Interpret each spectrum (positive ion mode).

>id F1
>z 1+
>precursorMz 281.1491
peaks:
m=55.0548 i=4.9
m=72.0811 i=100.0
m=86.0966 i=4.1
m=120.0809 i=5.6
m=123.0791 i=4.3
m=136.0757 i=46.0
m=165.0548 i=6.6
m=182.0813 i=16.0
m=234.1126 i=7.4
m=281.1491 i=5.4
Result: C14H20N2O4, [M+H]+: Val-Tyr or an isomer (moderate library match). CC(C)C(N)C(=O)NC(Cc1ccc(O)cc1)C(=O)O. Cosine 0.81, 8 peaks. Retention 0.6 min.
Peak formulas, by exact mass: m/z 55.0548 C4H7+; m/z 72.0811 C4H10N+; m/z 136.0757 C8H10NO+; m/z 165.0548 C9H9O3+; m/z 182.0813 C9H12NO3+; m/z 281.1491 precursor

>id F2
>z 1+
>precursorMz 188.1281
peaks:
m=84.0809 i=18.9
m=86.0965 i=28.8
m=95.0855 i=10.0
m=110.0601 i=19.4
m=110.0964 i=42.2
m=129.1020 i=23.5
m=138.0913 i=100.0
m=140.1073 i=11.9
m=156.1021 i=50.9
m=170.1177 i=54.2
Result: C9H18NO3+; most likely C9H17NO3 as [M+H]+. No structure assigned. Estimated probability 0.90. Retention 2.0 min.
Peak formulas, by exact mass: m/z 84.0809 C5H10N+; m/z 86.0965 C5H12N+; m/z 95.0855 C7H11+; m/z 110.0601 C6H8NO+; m/z 110.0964 C7H12N+; m/z 138.0913 C8H12NO+; m/z 140.1073 C8H14NO+; m/z 156.1021 C8H14NO2+; m/z 170.1177 C9H16NO2+

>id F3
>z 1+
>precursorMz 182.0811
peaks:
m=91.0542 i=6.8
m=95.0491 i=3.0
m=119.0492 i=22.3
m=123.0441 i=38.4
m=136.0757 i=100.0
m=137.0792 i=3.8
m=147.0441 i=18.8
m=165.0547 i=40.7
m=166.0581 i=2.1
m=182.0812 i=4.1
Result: Tyrosine, C9H11NO3, [M+H]+, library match (level 2). SMILES c1(O)ccc(CC(N)C(=O)O)cc1. Class: Organic acids and derivatives / Carboxylic acids and derivatives. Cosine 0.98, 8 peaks. Retention 0.4 min.
Peak formulas, by exact mass: m/z 91.0542 C7H7+; m/z 95.0491 C6H7O+; m/z 119.0492 C8H7O+; m/z 123.0441 C7H7O2+; m/z 136.0757 C8H10NO+; m/z 147.0441 C9H7O2+; m/z 165.0547 C9H9O3+; m/z 182.0812 precursor

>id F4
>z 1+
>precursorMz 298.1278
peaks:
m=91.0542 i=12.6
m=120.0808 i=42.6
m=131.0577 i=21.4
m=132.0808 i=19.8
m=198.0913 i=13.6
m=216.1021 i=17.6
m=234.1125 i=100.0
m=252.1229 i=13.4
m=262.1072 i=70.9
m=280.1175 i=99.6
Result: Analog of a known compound (O=CC(NC(Cc1ccccc1)C(=O)O)C(O)C(O)C(O)CO); mass difference -30.0106, -CH2O. Likely C14H19NO6, observed as [M+H]+. The link is tentative. Retention 0.5 min.
Peak formulas, by exact mass: m/z 91.0542 C7H7+; m/z 120.0808 C8H10N+; m/z 132.0808 C9H10N+; m/z 198.0913 C13H12NO+; m/z 216.1021 C13H14NO2+; m/z 234.1125 C13H16NO3+; m/z 252.1229 C13H18NO4+; m/z 262.1072 C14H16NO4+; m/z 280.1175 C14H18NO5+

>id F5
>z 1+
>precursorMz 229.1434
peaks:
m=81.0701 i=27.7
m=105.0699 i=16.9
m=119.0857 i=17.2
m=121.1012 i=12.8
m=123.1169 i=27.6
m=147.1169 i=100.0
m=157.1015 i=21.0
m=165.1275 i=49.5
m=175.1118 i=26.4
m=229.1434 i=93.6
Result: [M+H]+ of C12H20O4. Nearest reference: FA 12:2;O2; the fit is partial. Retention 3.3 min.
Peak formulas, by exact mass: m/z 81.0701 C6H9+; m/z 105.0699 C8H9+; m/z 119.0857 C9H11+; m/z 121.1012 C9H13+; m/z 123.1169 C9H15+; m/z 147.1169 C11H15+; m/z 157.1015 C12H13+; m/z 165.1275 C11H17O+; m/z 175.1118 C12H15O+; m/z 229.1434 precursor

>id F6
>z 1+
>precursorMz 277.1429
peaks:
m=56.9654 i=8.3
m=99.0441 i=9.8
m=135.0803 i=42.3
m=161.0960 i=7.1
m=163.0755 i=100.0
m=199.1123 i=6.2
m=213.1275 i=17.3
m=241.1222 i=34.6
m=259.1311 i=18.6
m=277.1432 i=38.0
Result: The ion is C16H21O4+. Estimated probability 0.99. Retention 3.3 min.
Peak formulas, by exact mass: m/z 99.0441 C5H7O2+; m/z 135.0803 C9H11O+; m/z 161.0960 C11H13O+; m/z 163.0755 C10H11O2+; m/z 199.1123 C14H15O+; m/z 213.1275 C15H17O+; m/z 241.1222 C16H17O2+; m/z 277.1432 precursor

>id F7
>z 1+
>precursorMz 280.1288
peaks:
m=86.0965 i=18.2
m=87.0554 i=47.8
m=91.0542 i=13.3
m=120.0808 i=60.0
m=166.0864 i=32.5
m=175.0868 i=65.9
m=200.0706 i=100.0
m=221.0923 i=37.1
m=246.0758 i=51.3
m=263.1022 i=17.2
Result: [M+H]+, C13H17N3O4, NC(=O)CC(N)C(=O)NC(Cc1ccccc1)C(=O)O, asparaginyl-phenylalanine [level 2]. Class: Organic acids and derivatives / Carboxylic acids and derivatives. Retention 0.7 min.
Peak formulas, by exact mass: m/z 86.0965 C5H12N+; m/z 87.0554 C3H7N2O+; m/z 91.0542 C7H7+ benzyl/tropylium; m/z 120.0808 C8H10N+ phenylalanine immonium; m/z 166.0864 C9H12NO2+ (piece *NC(Cc1ccccc1)C(=O)O); m/z 175.0868 C10H11N2O+; m/z 200.0706 C12H10NO2+; m/z 221.0923 C11H13N2O3+ (piece *C(N)C(=O)NC(Cc1ccccc1)C(=O)O); m/z 263.1022 C13H15N2O4+

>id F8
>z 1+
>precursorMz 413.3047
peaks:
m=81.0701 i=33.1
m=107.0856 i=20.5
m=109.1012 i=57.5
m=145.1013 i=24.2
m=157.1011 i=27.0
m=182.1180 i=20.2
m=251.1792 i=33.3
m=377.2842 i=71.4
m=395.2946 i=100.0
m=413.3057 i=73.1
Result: Level 3: related to the [M+H-2H2O]+ ion of 5beta-Bufol, CC(CCCC(C)(O)CO)C1CCC2C3C(O)CC4CC(O)CCC4(C)C3CC(O)C12C, with -H4 (-4.0313 Da). Ion formula C27H41O3+. The link is tentative. Retention 3.4 min.
Peak formulas, by exact mass: m/z 107.0856 C8H11+; m/z 109.1012 C8H13+; m/z 145.1013 C11H13+; m/z 157.1011 C12H13+; m/z 251.1792 C19H23+; m/z 377.2842 C27H37O+; m/z 395.2946 C27H39O2+; m/z 413.3057 precursor

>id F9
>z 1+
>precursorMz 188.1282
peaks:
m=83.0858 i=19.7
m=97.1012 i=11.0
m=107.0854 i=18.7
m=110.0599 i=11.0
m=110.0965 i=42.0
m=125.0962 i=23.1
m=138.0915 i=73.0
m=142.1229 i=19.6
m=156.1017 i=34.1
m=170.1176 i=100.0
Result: C9H18NO3+; most likely C9H17NO3 as [M+H]+. No structure assigned. Estimated probability 0.89. Retention 2.5 min.
Peak formulas, by exact mass: m/z 83.0858 C6H11+; m/z 97.1012 C7H13+; m/z 107.0854 C8H11+; m/z 110.0599 C6H8NO+; m/z 110.0965 C7H12N+; m/z 125.0962 C8H13O+; m/z 138.0915 C8H12NO+; m/z 142.1229 C8H16NO+; m/z 156.1017 C8H14NO2+; m/z 170.1176 C9H16NO2+

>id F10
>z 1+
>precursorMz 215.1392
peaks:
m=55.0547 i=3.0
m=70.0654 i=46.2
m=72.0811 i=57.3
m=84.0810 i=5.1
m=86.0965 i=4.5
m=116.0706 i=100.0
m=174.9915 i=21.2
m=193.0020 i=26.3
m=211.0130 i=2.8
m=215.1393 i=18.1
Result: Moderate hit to Valylproline, CC(C)C(N)C(=O)N1CCCC1C(=O)O; C10H18N2O3 as [M+H]+. The formula is firmer than the structure. Class: Carboxylic acids and derivatives. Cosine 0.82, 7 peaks. Retention 0.4 min.
Peak formulas, by exact mass: m/z 55.0547 C4H7+; m/z 70.0654 C4H8N+; m/z 72.0811 C4H10N+; m/z 84.0810 C5H10N+; m/z 86.0965 C5H12N+; m/z 116.0706 C5H10NO2+; m/z 215.1393 precursor

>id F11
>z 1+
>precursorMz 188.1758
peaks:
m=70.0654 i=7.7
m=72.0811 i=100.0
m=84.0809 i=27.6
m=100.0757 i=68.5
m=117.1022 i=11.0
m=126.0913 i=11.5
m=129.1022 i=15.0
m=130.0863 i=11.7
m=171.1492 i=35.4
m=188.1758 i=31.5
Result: N1-Acetylspermidine, C9H21N3O, [M+H]+, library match (level 2). SMILES N(CCCCN)CCCNC(C)=O. Retention 0.3 min.
Peak formulas, by exact mass: m/z 70.0654 C4H8N+; m/z 72.0811 C4H10N+ (piece *CCCCN); m/z 84.0809 C5H10N+; m/z 100.0757 C5H10NO+ (piece *CCCNC(C)=O); m/z 117.1022 C5H13N2O+ (piece *NCCCNC(C)=O); m/z 129.1022 C6H13N2O+ (piece *CNCCCNC(C)=O); m/z 171.1492 C9H19N2O+; m/z 188.1758 precursor

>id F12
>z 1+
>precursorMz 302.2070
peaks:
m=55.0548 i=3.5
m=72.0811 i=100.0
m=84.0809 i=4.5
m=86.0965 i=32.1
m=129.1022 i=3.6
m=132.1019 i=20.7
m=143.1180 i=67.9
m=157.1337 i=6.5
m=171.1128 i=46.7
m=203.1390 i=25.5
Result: C14H28N3O4+; most likely C14H27N3O4 as [M+H]+. No structure assigned. Estimated probability 0.99. Retention 2.2 min.
Chance of each structure for C14H27N3O4 [M+H]+: Ala-Val-Ile, CCC(C)C(NC(=O)C(NC(=O)C(C)N)C(C)C)C(=O)O 18%; Ala-Val-Leu, CC(C)CC(NC(=O)C(NC(=O)C(C)N)C(C)C)C(=O)O 12%; none of these 70%
Peak formulas, by exact mass: m/z 72.0811 C4H10N+; m/z 84.0809 C5H10N+; m/z 86.0965 C5H12N+; m/z 132.1019 C6H14NO2+; m/z 143.1180 C7H15N2O+; m/z 157.1337 C8H17N2O+; m/z 171.1128 C8H15N2O2+; m/z 203.1390 C9H19N2O3+

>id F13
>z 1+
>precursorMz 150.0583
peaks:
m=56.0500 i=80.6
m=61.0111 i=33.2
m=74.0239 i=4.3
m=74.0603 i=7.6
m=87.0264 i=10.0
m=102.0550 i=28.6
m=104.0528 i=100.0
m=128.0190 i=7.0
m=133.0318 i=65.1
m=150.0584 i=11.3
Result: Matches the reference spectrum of Methionine. Formula C5H11NO2S, ion [M+H]+, structure CSCCC(N)C(=O)O. Retention 0.3 min.
Peak formulas, by exact mass: m/z 56.0500 C3H6N+; m/z 61.0111 C2H5S+; m/z 74.0239 C2H4NO2+; m/z 74.0603 C3H8NO+; m/z 87.0264 C4H7S+; m/z 102.0550 C4H8NO2+; m/z 104.0528 C4H10NS+; m/z 133.0318 C5H9O2S+; m/z 150.0584 precursor

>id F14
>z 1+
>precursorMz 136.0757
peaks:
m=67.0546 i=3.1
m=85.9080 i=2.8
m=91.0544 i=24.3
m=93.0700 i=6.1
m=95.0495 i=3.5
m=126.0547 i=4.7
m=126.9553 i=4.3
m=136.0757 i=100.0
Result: The ion is C8H10NO+. Estimated probability 1.00. Retention 2.8 min.
Peak formulas, by exact mass: m/z 67.0546 C5H7+; m/z 91.0544 C7H7+; m/z 93.0700 C7H9+; m/z 95.0495 C6H7O+; m/z 136.0757 precursor

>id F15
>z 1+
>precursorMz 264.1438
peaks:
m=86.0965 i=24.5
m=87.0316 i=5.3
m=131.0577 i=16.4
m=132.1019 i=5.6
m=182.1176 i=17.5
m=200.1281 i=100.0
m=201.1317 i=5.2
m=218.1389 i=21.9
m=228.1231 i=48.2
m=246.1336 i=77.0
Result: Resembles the [M+H]+ spectrum of a known compound (CC(C)CC(NC(C=O)C(O)C(O)C(O)CO)C(=O)O, m/z 294.1547); the precursor differs by -CH2O. Likely C11H21NO6, observed as [M+H]+. The link is tentative. Retention 0.4 min.
Peak formulas, by exact mass: m/z 86.0965 C5H12N+; m/z 132.1019 C6H14NO2+; m/z 182.1176 C10H16NO2+; m/z 200.1281 C10H18NO3+; m/z 218.1389 C10H20NO4+; m/z 228.1231 C11H18NO4+; m/z 246.1336 C11H20NO5+

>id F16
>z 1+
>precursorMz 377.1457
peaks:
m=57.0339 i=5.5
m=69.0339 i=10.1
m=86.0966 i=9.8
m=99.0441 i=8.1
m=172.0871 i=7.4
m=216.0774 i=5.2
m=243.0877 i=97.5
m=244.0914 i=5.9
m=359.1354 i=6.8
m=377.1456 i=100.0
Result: C17H20N4O6, seen as [M+H]+. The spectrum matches Riboflavin, Cc1cc2nc3c(=O)[nH]c(=O)nc-3n(CC(O)C(O)C(O)CO)c2cc1C (MSI level 2). Belongs to Organoheterocyclic compounds / Pteridines and derivatives. Retention 2.5 min.
Peak formulas, by exact mass: m/z 57.0339 C3H5O+; m/z 69.0339 C4H5O+; m/z 99.0441 C5H7O2+; m/z 172.0871 C10H10N3+; m/z 216.0774 C11H10N3O2+; m/z 243.0877 C12H11N4O2+ (piece *n1c2nc(=O)[nH]c(=O)c-2nc2cc(C)c(C)cc21); m/z 359.1354 C17H19N4O5+; m/z 377.1456 precursor

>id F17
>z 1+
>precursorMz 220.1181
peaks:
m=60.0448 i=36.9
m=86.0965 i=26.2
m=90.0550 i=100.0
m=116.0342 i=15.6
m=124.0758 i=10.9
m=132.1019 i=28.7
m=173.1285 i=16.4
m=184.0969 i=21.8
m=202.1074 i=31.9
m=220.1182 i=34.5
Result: [M+H]+ of C9H17NO5. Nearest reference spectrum pantothenic acid, C(O)(C(=O)NCCC(=O)O)C(C)(C)CO; the fit is partial, so an isomer is as likely. Compound class: Organic oxygen compounds > Organooxygen compounds. Retention 0.5 min.
Peak formulas, by exact mass: m/z 86.0965 C5H12N+; m/z 90.0550 C3H8NO2+; m/z 116.0342 C4H6NO3+; m/z 124.0758 C7H10NO+; m/z 184.0969 C9H14NO3+; m/z 202.1074 C9H16NO4+; m/z 220.1182 precursor

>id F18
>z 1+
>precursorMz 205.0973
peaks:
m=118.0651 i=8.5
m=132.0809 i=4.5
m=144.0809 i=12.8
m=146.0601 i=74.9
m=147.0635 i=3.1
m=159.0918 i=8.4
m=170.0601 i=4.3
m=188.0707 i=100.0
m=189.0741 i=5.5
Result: Tryptophan, C11H12N2O2, [M+H]+, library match (level 2). SMILES NC(Cc1c[nH]c2ccccc12)C(=O)O The isomer O=C(O)CNCc1c[nH]c2ccccc12 fits about as well. Class: Organoheterocyclic compounds / Indoles and derivatives. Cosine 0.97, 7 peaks. Retention 0.8 min.
Peak formulas, by exact mass: m/z 118.0651 C8H8N+; m/z 132.0809 C9H10N+; m/z 144.0809 C10H10N+; m/z 146.0601 C9H8NO+; m/z 159.0918 C10H11N2+; m/z 170.0601 C11H8NO+; m/z 188.0707 C11H10NO2+

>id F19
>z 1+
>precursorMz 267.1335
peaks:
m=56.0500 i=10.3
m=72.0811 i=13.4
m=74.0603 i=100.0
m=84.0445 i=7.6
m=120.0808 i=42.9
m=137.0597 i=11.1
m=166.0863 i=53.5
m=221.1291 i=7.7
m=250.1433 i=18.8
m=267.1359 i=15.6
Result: Neutral formula C13H18N2O4 ([M+H]+); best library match H-Thr-Phe-OH, SMILES CC(O)C(N)C(=O)NC(Cc1ccccc1)C(=O)O. (Carboxylic acids and derivatives). Retention 0.8 min.
Peak formulas, by exact mass: m/z 56.0500 C3H6N+; m/z 72.0811 C4H10N+; m/z 74.0603 C3H8NO+; m/z 84.0445 C4H6NO+; m/z 120.0808 C8H10N+ phenylalanine immonium; m/z 137.0597 C8H9O2+; m/z 166.0863 C9H12NO2+ (piece *NC(Cc1ccccc1)C(=O)O); m/z 221.1291 C12H17N2O2+; m/z 267.1359 precursor

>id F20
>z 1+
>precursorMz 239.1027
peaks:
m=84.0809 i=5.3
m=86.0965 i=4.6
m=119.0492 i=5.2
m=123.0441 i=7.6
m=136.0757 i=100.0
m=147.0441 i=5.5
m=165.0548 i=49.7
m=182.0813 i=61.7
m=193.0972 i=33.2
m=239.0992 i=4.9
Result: Neutral formula C11H14N2O4 ([M+H]+); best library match Gly-Tyr, SMILES NCC(=O)NC(Cc1ccc(O)cc1)C(=O)O. Retention 0.4 min.
Peak formulas, by exact mass: m/z 84.0809 C5H10N+; m/z 86.0965 C5H12N+; m/z 119.0492 C8H7O+; m/z 123.0441 C7H7O2+; m/z 136.0757 C8H10NO+ tyrosine immonium; m/z 147.0441 C9H7O2+; m/z 165.0548 C9H9O3+ (piece *C(Cc1ccc(O)cc1)C(=O)O); m/z 182.0813 C9H12NO3+ (piece *NC(Cc1ccc(O)cc1)C(=O)O); m/z 193.0972 C10H13N2O2+

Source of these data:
Organism or sample type: Rattus norvegicus
MS platform: maXis
Preparation in this study: Fecal pellets (50 mg) extracted in 50% MeOH with bead homogenization, lyophilized and resuspended. Kinetex C18 UHPLC with a water/acetonitrile formic acid gradient, positive ESI, data-dependent MS/MS.
Method: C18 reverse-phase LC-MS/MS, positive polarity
Material: feces
Project: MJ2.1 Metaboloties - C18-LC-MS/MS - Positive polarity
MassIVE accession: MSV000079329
